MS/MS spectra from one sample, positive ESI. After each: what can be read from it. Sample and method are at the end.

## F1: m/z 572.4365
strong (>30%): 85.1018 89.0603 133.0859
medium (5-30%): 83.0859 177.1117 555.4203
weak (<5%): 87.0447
Likely formula C28H58O10 ([M+NH4]+, ion C28H62NO10+). Estimated probability 0.97. It comes off at 1484 s.
Peak assignments: m/z 83.0859 C6H11+; m/z 85.1018 C6H13+; m/z 87.0447 C4H7O2+; m/z 89.0603 C4H9O2+; m/z 133.0859 C6H13O3+
Candidates for C28H58O10 [M+NH4]+, with the chance of each: CCCCCCCCCCOCCOCCOCCOCCOCCOCCOCCOCCOCCO (0.41); CC(C)CCCCCCCOCCOCCOCCOCCOCCOCCOCCOCCOCCO (0.05); something else (0.54)

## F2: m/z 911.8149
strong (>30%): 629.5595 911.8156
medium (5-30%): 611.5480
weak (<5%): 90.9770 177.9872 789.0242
Unknown. It comes off at 1485 s.

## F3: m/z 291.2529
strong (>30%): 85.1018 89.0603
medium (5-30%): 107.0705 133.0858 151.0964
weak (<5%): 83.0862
Likely formula C16H34O4 ([M+H]+, ion C16H35O4+). Likely class: Organooxygen compounds. Estimated probability 1.00. It comes off at 1487 s.
Peak assignments: m/z 83.0862 C6H11+; m/z 85.1018 C6H13+; m/z 107.0705 C4H11O3+; m/z 151.0964 C6H15O4+
Candidates for C16H34O4 [M+H]+, with the chance of each: 2-[2-(2-decoxyethoxy)ethoxy]ethanol, CCCCCCCCCCOCCOCCOCCO (0.30); 2-[2-[2-(8-methylnonoxy)ethoxy]ethoxy]ethanol, CC(C)CCCCCCCOCCOCCOCCO (0.16); 2-[2-[2-(7-methylnonoxy)ethoxy]ethoxy]ethanol, CCC(C)CCCCCCOCCOCCOCCO (0.06); 2-[2-[2-(3-methylnonoxy)ethoxy]ethoxy]ethanol, CCCCCCC(C)CCOCCOCCOCCO (0.06); something else (0.42)

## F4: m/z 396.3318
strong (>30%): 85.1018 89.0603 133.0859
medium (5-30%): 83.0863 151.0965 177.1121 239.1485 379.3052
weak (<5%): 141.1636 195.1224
Likely formula C20H42O6 ([M+NH4]+, ion C20H46NO6+). Estimated probability 0.97. It comes off at 1489 s.
Peak assignments: m/z 83.0863 C6H11+; m/z 85.1018 C6H13+; m/z 89.0603 C4H9O2+; m/z 133.0859 C6H13O3+; m/z 141.1636 C10H21+; m/z 151.0965 C6H15O4+; m/z 177.1121 C8H17O4+
Candidates for C20H42O6 [M+NH4]+, with the chance of each: 2-[2-[2-[2-(2-decoxyethoxy)ethoxy]ethoxy]ethoxy]ethanol, CCCCCCCCCCOCCOCCOCCOCCOCCO (0.52); CCCCC(C)CCCCOCCOCCOCCOCCOCCO (0.06); CCCCCCC(C)CCOCCOCCOCCOCCOCCO (0.05); CC(C)CCCCCCCOCCOCCOCCOCCOCCO (0.04); CCCCCC(C)CCCOCCOCCOCCOCCOCCO (0.04); something else (0.29)

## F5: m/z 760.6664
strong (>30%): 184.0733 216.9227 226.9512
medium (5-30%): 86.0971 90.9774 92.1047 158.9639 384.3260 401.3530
Unknown. It comes off at 1490 s.

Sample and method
Source: Homo sapiens
Mass spectrometer: Exactive (Thermo Scientific)
Material: hepatoma cells
Strain: HepG2
Extract: chloroform/methanol
Treatment: palmitate
Study: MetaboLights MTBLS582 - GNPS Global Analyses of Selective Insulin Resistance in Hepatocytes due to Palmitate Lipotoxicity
